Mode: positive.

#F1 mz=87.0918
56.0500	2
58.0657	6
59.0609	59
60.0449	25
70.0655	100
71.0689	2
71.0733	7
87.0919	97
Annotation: C4H11N2+; most likely C4H10N2 as [M+H]+. No structure assigned. RT 7.2 min.
Candidates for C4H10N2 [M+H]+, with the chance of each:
  Piperazine, C1CNCCN1 (40%)
  2-methylazetidin-2-amine, CC1(N)CCN1 (5%)
  pyrrolidin-3-amine, NC1CCNC1 (4%)
  not listed (51%)
Annotated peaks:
  87.0919 precursor
  70.0655 C4H8N+ (loss of NH3)
  59.0609 C2H7N2+ (loss of C2H4)
  58.0657 C3H8N+ (loss of CH3N)

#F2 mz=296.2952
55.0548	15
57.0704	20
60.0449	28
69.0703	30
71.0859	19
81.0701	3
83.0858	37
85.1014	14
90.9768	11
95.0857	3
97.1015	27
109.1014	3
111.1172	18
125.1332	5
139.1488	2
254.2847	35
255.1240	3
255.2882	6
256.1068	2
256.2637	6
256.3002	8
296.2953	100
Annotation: Ion formula C19H38NO+; adduct and structure open. RT 7.3 min.
Annotated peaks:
  296.2953 precursor
  256.2637 C16H34NO+ (loss of C3H4)
  254.2847 C17H36N+ (loss of C2H2O)
  139.1488 C10H19+
  125.1332 C9H17+
  111.1172 C8H15+
  109.1014 C8H13+
  97.1015 C7H13+
  95.0857 C7H11+
  85.1014 C6H13+
  83.0858 C6H11+
  81.0701 C6H9+
  71.0859 C5H11+
  69.0703 C5H9+
  60.0449 C2H6NO+
  57.0704 C4H9+
  55.0548 C4H7+

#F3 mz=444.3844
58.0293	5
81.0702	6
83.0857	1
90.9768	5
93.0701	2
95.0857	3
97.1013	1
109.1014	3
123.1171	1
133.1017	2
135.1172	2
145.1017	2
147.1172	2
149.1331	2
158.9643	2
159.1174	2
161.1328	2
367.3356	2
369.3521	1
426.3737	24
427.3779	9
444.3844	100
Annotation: Ion formula C29H50NO2+; adduct and structure open. RT 7.3 min.
Annotated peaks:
  444.3844 precursor
  426.3737 C29H48NO+ (loss of H2O)
  369.3521 C27H45+ (loss of C2H5NO2)
  161.1328 C12H17+
  159.1174 C12H15+
  149.1331 C11H17+
  147.1172 C11H15+
  145.1017 C11H13+
  135.1172 C10H15+
  133.1017 C10H13+
  123.1171 C9H15+
  109.1014 C8H13+
  97.1013 C7H13+
  95.0857 C7H11+
  93.0701 C7H9+
  83.0857 C6H11+
  81.0702 C6H9+
  58.0293 C2H4NO+

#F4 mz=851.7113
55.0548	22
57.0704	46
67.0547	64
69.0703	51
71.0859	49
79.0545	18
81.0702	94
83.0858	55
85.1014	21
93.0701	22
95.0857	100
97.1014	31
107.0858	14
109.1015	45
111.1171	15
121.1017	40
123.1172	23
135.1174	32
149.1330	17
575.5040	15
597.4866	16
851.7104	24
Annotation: C53H96NaO6+; most likely C53H96O6 as [M+Na]+. No structure assigned. Likely class: Glycerolipids. RT 7.3 min.
Annotated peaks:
  851.7104 precursor
  597.4866 C37H66NaO4+
  149.1330 C11H17+
  135.1174 C10H15+
  123.1172 C9H15+
  121.1017 C9H13+
  111.1171 C8H15+
  109.1015 C8H13+
  107.0858 C8H11+
  97.1014 C7H13+
  95.0857 C7H11+
  93.0701 C7H9+
  85.1014 C6H13+
  83.0858 C6H11+
  81.0702 C6H9+
  79.0545 C6H7+
  71.0859 C5H11+
  69.0703 C5H9+
  67.0547 C5H7+
  57.0704 C4H9+
  55.0548 C4H7+

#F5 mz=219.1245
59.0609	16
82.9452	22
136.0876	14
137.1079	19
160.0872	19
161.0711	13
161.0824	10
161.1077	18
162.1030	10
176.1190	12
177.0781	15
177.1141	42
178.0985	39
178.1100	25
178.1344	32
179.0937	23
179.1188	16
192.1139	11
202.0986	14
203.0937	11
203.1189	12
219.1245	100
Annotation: Ion formula C11H15N4O+; adduct and structure open. RT 7.4 min.
Annotated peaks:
  219.1245 precursor
  203.0937 C10H11N4O+ (loss of CH4)
  202.0986 C11H12N3O+ (loss of NH3)
  192.1139 C10H14N3O+ (loss of HCN)
  179.1188 C10H15N2O+ (loss of CN2)
  179.0937 C8H11N4O+ (loss of C3H4)
  178.1100 C10H14N2O+•
  178.0985 C9H12N3O+ (loss of C2H3N)
  177.0781 C8H9N4O+ (loss of C3H6)
  176.1190 C10H14N3+ (loss of HNCO)
  162.1030 C9H12N3+ (loss of C2H3NO)
  161.1077 C10H13N2+ (loss of CH2N2O)
  161.0824 C8H9N4+ (loss of C3H6O)
  161.0711 C9H9N2O+ (loss of C2H6N2)
  160.0872 C9H10N3+ (loss of C2H5NO)
  137.1079 C8H13N2+ (loss of C3H2N2O)
  136.0876 C7H10N3+ (loss of C4H5NO)
  59.0609 C2H7N2+

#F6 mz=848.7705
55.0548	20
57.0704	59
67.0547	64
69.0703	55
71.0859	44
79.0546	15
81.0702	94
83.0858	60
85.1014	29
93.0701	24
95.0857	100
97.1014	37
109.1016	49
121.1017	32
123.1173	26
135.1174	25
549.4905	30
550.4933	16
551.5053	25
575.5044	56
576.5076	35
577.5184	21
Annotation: Lipid: TG 50:2 (C53H98O6, [M+NH4]+). Only the total of carbons and double bonds is known. RT 7.4 min.
Annotated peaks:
  575.5044 C37H67O4+
  551.5053 C35H67O4+
  549.4905 C35H65O4+
  135.1174 C10H15+
  123.1173 C9H15+
  121.1017 C9H13+
  109.1016 C8H13+
  97.1014 C7H13+
  95.0857 C7H11+
  93.0701 C7H9+
  85.1014 C6H13+
  83.0858 C6H11+
  81.0702 C6H9+
  79.0546 C6H7+
  71.0859 C5H11+
  69.0703 C5H9+
  67.0547 C5H7+
  57.0704 C4H9+
  55.0548 C4H7+

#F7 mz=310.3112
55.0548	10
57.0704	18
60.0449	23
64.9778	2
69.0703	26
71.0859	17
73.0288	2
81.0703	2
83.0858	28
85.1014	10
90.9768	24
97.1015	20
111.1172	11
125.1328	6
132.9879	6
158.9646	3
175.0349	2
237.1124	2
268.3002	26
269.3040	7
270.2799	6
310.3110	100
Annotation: Ion formula C20H40NO+; adduct and structure open. RT 7.5 min.
Candidates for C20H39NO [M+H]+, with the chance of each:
  N-[(Z)-octadec-9-enyl]acetamide, CCCCCCCCC=CCCCCCCCCNC(C)=O (30%)
  not listed (70%)
Annotated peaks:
  310.3110 precursor
  270.2799 C17H36NO+ (loss of C3H4)
  268.3002 C18H38N+ (loss of C2H2O)
  125.1328 C9H17+
  111.1172 C8H15+
  97.1015 C7H13+
  85.1014 C6H13+
  83.0858 C6H11+
  81.0703 C6H9+
  71.0859 C5H11+
  69.0703 C5H9+
  60.0449 C2H6NO+
  57.0704 C4H9+
  55.0548 C4H7+

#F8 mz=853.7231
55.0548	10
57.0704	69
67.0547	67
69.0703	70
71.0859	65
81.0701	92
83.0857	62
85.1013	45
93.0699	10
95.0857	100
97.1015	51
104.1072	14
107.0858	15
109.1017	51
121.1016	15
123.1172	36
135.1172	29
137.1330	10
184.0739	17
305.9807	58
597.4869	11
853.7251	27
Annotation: C53H98NaO6+; most likely C53H98O6 as [M+Na]+. No structure assigned. Likely class: Glycerolipids. RT 7.5 min.
Annotated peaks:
  853.7251 precursor
  597.4869 C37H66NaO4+
  184.0739 C9H12O4+•
  137.1330 C10H17+
  135.1172 C10H15+
  123.1172 C9H15+
  121.1016 C9H13+
  109.1017 C8H13+
  107.0858 C8H11+
  97.1015 C7H13+
  95.0857 C7H11+
  93.0699 C7H9+
  85.1013 C6H13+
  83.0857 C6H11+
  81.0701 C6H9+
  71.0859 C5H11+
  69.0703 C5H9+
  67.0547 C5H7+
  57.0704 C4H9+
  55.0548 C4H7+

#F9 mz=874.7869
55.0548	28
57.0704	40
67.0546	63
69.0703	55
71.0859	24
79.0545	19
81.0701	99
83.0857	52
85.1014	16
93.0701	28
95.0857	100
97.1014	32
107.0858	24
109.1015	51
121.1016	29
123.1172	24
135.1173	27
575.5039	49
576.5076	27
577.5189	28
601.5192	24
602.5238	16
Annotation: Level 3: TG 52:3 | C55H100O6 | [M+NH4]+. Sum composition; the individual chains are not resolved. RT 7.5 min.
Annotated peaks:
  601.5192 C39H69O4+
  577.5189 C37H69O4+
  575.5039 C37H67O4+
  135.1173 C10H15+
  123.1172 C9H15+
  121.1016 C9H13+
  109.1015 C8H13+
  107.0858 C8H11+
  97.1014 C7H13+
  95.0857 C7H11+
  93.0701 C7H9+
  85.1014 C6H13+
  83.0857 C6H11+
  81.0701 C6H9+
  79.0545 C6H7+
  71.0859 C5H11+
  69.0703 C5H9+
  67.0546 C5H7+
  57.0704 C4H9+
  55.0548 C4H7+

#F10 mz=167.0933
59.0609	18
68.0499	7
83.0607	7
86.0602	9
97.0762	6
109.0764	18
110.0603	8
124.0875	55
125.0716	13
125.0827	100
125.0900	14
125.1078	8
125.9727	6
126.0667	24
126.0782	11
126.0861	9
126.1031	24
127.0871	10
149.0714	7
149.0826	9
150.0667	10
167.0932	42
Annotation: Ion formula C7H11N4O+; adduct and structure open. RT 7.6 min.
Annotated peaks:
  167.0932 precursor
  150.0667 C7H8N3O+ (loss of NH3)
  149.0826 C7H9N4+ (loss of H2O)
  127.0871 C6H11N2O+ (loss of CN2)
  126.0667 C5H8N3O+ (loss of C2H3N)
  125.0827 C5H9N4+ (loss of C2H2O)
  125.0716 C6H9N2O+ (loss of CH2N2)
  124.0875 C6H10N3+ (loss of HNCO)
  110.0603 C6H8NO+ (loss of CH3N3)
  109.0764 C6H9N2+ (loss of CH2N2O)
  97.0762 C5H9N2+ (loss of C2H2N2O)
  86.0602 C4H8NO+ (loss of C3H3N3)
  83.0607 C4H7N2+ (loss of C3H4N2O)
  68.0499 C4H6N+ (loss of C3H5N3O)
  59.0609 C2H7N2+

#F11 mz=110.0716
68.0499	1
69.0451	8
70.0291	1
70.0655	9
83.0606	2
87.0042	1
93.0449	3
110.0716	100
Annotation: Ion formula C5H8N3+; adduct and structure open. RT 7.7 min.
Annotated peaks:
  110.0716 precursor
  93.0449 C5H5N2+ (loss of NH3)
  83.0606 C4H7N2+ (loss of HCN)
  70.0655 C4H8N+ (loss of CN2)
  69.0451 C3H5N2+ (loss of C2H3N)
  68.0499 C4H6N+ (loss of CH2N2)

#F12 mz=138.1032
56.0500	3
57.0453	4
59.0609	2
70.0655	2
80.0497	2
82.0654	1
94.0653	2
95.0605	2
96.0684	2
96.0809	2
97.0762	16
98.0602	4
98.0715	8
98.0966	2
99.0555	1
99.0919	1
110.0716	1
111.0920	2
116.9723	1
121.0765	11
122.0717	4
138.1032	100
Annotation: Ion formula C7H12N3+; adduct and structure open. RT 7.7 min.
Annotated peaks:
  138.1032 precursor
  122.0717 C6H8N3+ (loss of CH4)
  121.0765 C7H9N2+ (loss of NH3)
  111.0920 C6H11N2+ (loss of HCN)
  110.0716 C5H8N3+ (loss of C2H4)
  99.0919 C5H11N2+ (loss of C2HN)
  98.0966 C6H12N+ (loss of CN2)
  98.0715 C4H8N3+ (loss of C3H4)
  97.0762 C5H9N2+ (loss of C2H3N)
  96.0809 C6H10N+ (loss of CH2N2)
  95.0605 C5H7N2+ (loss of C2H5N)
  94.0653 C6H8N+ (loss of CH4N2)
  82.0654 C5H8N+ (loss of C2H4N2)
  80.0497 C5H6N+ (loss of C2H6N2)
  70.0655 C4H8N+ (loss of C3H4N2)
  59.0609 C2H7N2+ (loss of C5H5N)
  57.0453 C2H5N2+ (loss of C5H7N)
  56.0500 C3H6N+ (loss of C4H6N2)

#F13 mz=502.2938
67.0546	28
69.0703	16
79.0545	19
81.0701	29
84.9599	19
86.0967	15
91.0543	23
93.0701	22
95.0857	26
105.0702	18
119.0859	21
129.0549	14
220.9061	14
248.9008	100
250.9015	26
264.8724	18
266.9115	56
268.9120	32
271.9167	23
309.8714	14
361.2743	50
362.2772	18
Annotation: Lipid: LPE 20:4 (C25H44NO7P, [M+H]+). RT 7.7 min.
Annotated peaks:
  361.2743 C23H37O3+
  129.0549 C6H9O3+
  119.0859 C9H11+
  105.0702 C8H9+
  95.0857 C7H11+
  93.0701 C7H9+
  91.0543 C7H7+
  81.0701 C6H9+
  79.0545 C6H7+
  69.0703 C5H9+
  67.0546 C5H7+

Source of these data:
Species: Mus musculus
Mass spectrometer: Q Exactive
Study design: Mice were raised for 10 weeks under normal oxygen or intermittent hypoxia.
Material: pulmonary artery
Data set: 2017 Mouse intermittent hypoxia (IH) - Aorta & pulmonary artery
Tags: intermittent hypoxia, Pulmonary Artery, Aorta
